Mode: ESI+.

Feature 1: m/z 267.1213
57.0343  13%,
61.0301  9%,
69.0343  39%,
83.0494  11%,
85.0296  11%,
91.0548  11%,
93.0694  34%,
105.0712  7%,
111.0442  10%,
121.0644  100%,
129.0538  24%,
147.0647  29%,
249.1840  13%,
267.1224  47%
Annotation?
Ion formula C14H19O5+; adduct and structure open. Retention time: 37 s.
Assigned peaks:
267.1224 C14H19O5+ (precursor)
147.0647 C6H11O4+ loss of C8H8O
129.0538 C6H9O3+ loss of C8H10O2
121.0644 C8H9O+ loss of C6H10O4
111.0442 C6H7O2+ loss of C8H12O3
93.0694 C7H9+ loss of C7H10O5
91.0548 C7H7+ loss of C7H12O5
83.0494 C5H7O+ loss of C9H12O4
57.0343 C3H5O+
Chance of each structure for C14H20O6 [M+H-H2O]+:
Cc1ccc(C2OC(CO)C(O)C(C(O)CO)O2)cc1 0.06
Cc1ccc(C2OCC(O)C(C(O)C(O)CO)O2)cc1 0.06
none of these 0.88

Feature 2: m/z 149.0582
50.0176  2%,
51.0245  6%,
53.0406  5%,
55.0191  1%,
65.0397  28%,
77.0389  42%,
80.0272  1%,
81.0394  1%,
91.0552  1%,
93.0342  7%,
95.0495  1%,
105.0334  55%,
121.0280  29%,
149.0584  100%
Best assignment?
Ion formula C9H9O2+; adduct and structure open. Retention time: 39 s.
Assigned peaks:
149.0584 C9H9O2+ (precursor)
121.0280 C7H5O2+ loss of C2H4
105.0334 C7H5O+ loss of C2H4O
93.0342 C6H5O+ loss of C3H4O
77.0389 C6H5+ loss of C3H4O2
Chance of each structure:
2-Hydroxyethyl benzoate, O=C(OCCO)c1ccccc1 as [M+H-H2O]+ 0.39
2-phenyl-1,3-dioxolan-2-ol, OC1(c2ccccc2)OCCO1 as [M+H-H2O]+ 0.06
Vinyl benzoate, C=COC(=O)c1ccccc1 as [M+H]+ 0.06
Cinnamic acid, O=C(O)C=Cc1ccccc1 as [M+H]+ 0.04
none of these 0.45

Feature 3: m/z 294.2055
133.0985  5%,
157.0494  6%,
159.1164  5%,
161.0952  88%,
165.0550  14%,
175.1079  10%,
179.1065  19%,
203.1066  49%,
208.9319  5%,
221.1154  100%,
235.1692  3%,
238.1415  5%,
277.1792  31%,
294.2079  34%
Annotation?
Ion formula C17H28NO3+; adduct and structure open. Retention time: 58 s.
Assigned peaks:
294.2079 C17H28NO3+ (precursor)
277.1792 C17H25O3+ loss of NH3
238.1415 C13H20NO3+ loss of C4H8
221.1154 C13H17O3+ loss of C4H11N
179.1065 C11H15O2+ loss of C6H13NO
165.0550 C9H9O3+ loss of C8H19N
161.0952 C11H13O+ loss of C6H15NO2
159.1164 C12H15+ loss of C5H13NO3

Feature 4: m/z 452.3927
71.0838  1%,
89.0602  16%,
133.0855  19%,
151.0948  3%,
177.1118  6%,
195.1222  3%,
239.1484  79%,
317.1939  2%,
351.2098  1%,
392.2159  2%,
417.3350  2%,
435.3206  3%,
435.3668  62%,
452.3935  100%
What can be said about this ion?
Ion C24H54NO6+, likely [M+NH4]+ of C24H50O6; structure open. Retention time: 162 s.
Assigned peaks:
452.3935 C24H54NO6+ (precursor)
435.3668 C24H51O6+ loss of NH3
239.1484 C10H23O6+
Chance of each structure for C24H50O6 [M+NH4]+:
CCCCCCCCCCCCCCOCCOCCOCCOCCOCCO 0.43
CCCCCCCCCCCCC(C)OCCOCCOCCOCCOCCO (in silico) 0.05
none of these 0.52

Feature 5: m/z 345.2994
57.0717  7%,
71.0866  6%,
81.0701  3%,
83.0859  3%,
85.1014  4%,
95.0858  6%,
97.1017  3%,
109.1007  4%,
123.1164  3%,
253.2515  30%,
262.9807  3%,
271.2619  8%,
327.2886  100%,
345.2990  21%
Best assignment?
Ion formula C20H41O4+; adduct and structure open. Retention time: 189 s.
Assigned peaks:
345.2990 C20H41O4+ (precursor)
327.2886 C20H39O3+ loss of H2O
271.2619 C17H35O2+ loss of C3H6O2
253.2515 C17H33O+ loss of C3H8O3
95.0858 C7H11+
85.1014 C6H13+

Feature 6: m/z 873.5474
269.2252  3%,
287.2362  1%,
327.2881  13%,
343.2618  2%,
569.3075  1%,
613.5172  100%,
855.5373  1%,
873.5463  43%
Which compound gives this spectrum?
[M+H]+ of PI 37:4, C46H81O13P. Retention time: 334 s.
Assigned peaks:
873.5463 C46H82O13P+ (precursor)
613.5172 C40H69O4+
327.2881 C20H39O3+

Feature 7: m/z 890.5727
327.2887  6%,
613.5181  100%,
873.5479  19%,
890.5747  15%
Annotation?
Ion C46H85NO13P+, likely [M+NH4]+ of C46H81O13P; structure open. Likely class: Glycerophospholipids. Retention time: 335 s.
Assigned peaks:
890.5747 C46H85NO13P+ (precursor)
873.5479 C46H82O13P+ loss of NH3
613.5181 C40H69O4+
327.2887 C20H39O3+

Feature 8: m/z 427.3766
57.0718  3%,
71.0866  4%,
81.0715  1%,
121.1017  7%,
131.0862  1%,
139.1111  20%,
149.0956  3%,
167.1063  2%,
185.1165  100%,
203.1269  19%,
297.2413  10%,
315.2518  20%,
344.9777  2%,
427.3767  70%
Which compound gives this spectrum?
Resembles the [M+H]+ spectrum of Bis(2-ethylhexyl) nonanedioate (CCCCC(CC)COC(=O)CCCCCCCC(=O)OCC(CC)CCCC, m/z 413.3625); the precursor differs by +CH2. So [M+H]+ of C26H50O4. The link is tentative. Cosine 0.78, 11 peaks. Retention time: 337 s.
Assigned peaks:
427.3767 C26H51O4+ (precursor)
185.1165 C10H17O3+
167.1063 C10H15O2+
149.0956 C10H13O+
139.1111 C9H15O+
121.1017 C9H13+

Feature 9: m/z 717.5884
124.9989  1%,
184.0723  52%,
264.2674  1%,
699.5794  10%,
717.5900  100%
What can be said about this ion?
[M+H]+ of SM 35:1;O2, C40H81N2O6P. Retention time: 351 s.
Assigned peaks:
717.5900 C40H82N2O6P+ (precursor)
699.5794 C40H80N2O5P+ loss of H2O
184.0723 C5H15NO4P+

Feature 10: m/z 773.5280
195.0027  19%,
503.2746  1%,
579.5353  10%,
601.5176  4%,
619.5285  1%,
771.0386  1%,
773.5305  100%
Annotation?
Ion C40H79NaO10P+, likely [M+Na]+ of C40H79O10P; structure open. Likely class: Glycerophospholipids. Retention time: 382 s.
Assigned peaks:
773.5305 C40H79NaO10P+ (precursor)
579.5353 C37H71O4+ loss of C3H8NaO6P
503.2746 C23H45NaO8P+
195.0027 C3H9NaO6P+

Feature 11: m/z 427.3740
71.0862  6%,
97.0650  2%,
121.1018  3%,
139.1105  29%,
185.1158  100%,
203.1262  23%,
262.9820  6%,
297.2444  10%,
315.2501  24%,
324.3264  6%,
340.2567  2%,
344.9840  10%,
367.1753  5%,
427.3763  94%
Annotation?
Ion C26H51O4+, likely [M+H]+ of C26H50O4; structure open. Likely class: Fatty Acyls. Retention time: 389 s.
Assigned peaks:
427.3763 C26H51O4+ (precursor)
315.2501 C18H35O4+ loss of C8H16
203.1262 C10H19O4+
185.1158 C10H17O3+
139.1105 C9H15O+
71.0862 C5H11+
Chance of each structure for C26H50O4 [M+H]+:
Dioctyl sebacate, CCCCCCCCOC(=O)CCCCCCCCC(=O)OCCCCCCCC 0.30
bis (2ethylhexyl) sebacate, CCCCC(CC)COC(=O)CCCCCCCCC(=O)OCC(CC)CCCC 0.14
bis(6-methylheptyl) decanedioate, CC(C)CCCCCOC(=O)CCCCCCCCC(=O)OCCCCCC(C)C 0.04
none of these 0.52

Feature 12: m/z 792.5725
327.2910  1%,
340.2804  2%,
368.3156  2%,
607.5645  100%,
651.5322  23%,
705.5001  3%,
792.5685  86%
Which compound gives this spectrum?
[M+H]+ of PS 36:0, C42H82NO10P (rule-based lipid annotation). Retention time: 413 s.
Assigned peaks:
792.5685 C42H83NO10P+ (precursor)
651.5322 C36H76O7P+ loss of C6H7NO3
607.5645 C39H75O4+ loss of C3H8NO6P

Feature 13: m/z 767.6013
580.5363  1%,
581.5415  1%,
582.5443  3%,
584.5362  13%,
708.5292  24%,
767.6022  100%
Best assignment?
[M+Na]+ of SM 37:1;O2, C42H85N2O6P. Retention time: 416 s.
Assigned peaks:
767.6022 C42H85N2NaO6P+ (precursor)
708.5292 C39H76NNaO6P+ loss of C3H9N

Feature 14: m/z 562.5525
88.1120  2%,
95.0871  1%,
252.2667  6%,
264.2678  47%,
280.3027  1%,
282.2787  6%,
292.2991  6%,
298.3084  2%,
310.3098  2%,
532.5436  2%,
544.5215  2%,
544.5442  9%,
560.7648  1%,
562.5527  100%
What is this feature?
Head-group and chain ions give ceramide: Cer 18:1;O2/19:0, C37H73NO3, [M+H-H2O]+. Retention time: 465 s.
Assigned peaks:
562.5527 C37H72NO2+ (precursor)
544.5442 C37H70NO+ loss of H2O
298.3084 C19H40NO+
292.2991 C20H38N+
282.2787 C18H36NO+
264.2678 C18H34N+
252.2667 C17H34N+

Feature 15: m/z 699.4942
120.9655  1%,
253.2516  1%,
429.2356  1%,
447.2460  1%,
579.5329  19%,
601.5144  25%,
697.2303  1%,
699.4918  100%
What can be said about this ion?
Ion C37H73NaO8P+, likely [M+Na]+ of C37H73O8P; structure open. Likely class: Glycerophospholipids. Retention time: 478 s.
Assigned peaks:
699.4918 C37H73NaO8P+ (precursor)
601.5144 C37H70NaO4+ loss of H3PO4
579.5329 C35H72NaO4+ loss of C2HO4P

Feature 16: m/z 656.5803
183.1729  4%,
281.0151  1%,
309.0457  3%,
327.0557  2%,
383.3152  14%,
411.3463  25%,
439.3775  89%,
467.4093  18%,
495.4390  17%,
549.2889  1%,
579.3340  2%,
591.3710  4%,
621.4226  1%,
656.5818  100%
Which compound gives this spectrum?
triacylglycerol; TG 36:0; C39H74O6; [M+NH4]+. Retention time: 522 s.
Assigned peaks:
656.5818 C39H78NO6+ (precursor)
495.4390 C31H59O4+ loss of C8H19NO2
467.4093 C29H55O4+ loss of C10H23NO2
439.3775 C27H51O4+
411.3463 C25H47O4+
383.3152 C23H43O4+
183.1729 C12H23O+

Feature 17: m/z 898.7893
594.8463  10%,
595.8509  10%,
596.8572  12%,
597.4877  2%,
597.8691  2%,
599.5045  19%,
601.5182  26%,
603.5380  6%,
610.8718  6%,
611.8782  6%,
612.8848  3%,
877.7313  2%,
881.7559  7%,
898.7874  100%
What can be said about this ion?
Ion formula C57H104NO6+; adduct and structure open. Retention time: 618 s.
Assigned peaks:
898.7874 C57H104NO6+ (precursor)
881.7559 C57H101O6+ loss of NH3
601.5182 C39H69O4+
599.5045 C39H67O4+
597.4877 C39H65O4+

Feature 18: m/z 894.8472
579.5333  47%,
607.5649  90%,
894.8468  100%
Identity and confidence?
Ion C56H112NO6+, likely [M+NH4]+ of C56H108O6; structure open. Likely class: Glycerolipids. Retention time: 667 s.
Assigned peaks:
894.8468 C56H112NO6+ (precursor)
607.5649 C39H75O4+
579.5333 C37H71O4+

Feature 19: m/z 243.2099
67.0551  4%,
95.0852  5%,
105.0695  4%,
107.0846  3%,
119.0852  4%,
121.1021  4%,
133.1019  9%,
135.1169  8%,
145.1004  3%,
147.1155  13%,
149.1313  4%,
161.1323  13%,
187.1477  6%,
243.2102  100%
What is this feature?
Ion formula C18H27+; adduct and structure open. Retention time: 669 s.
Assigned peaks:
243.2102 C18H27+ (precursor)
187.1477 C14H19+ loss of C4H8
161.1323 C12H17+ loss of C6H10
149.1313 C11H17+ loss of C7H10
147.1155 C11H15+ loss of C7H12
145.1004 C11H13+ loss of C7H14
135.1169 C10H15+ loss of C8H12
119.0852 C9H11+ loss of C9H16
107.0846 C8H11+ loss of C10H16
105.0695 C8H9+ loss of C10H18
95.0852 C7H11+ loss of C11H16

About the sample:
Run details: method: QTOF positive mode; material: lipid standards; run type: standard
Study: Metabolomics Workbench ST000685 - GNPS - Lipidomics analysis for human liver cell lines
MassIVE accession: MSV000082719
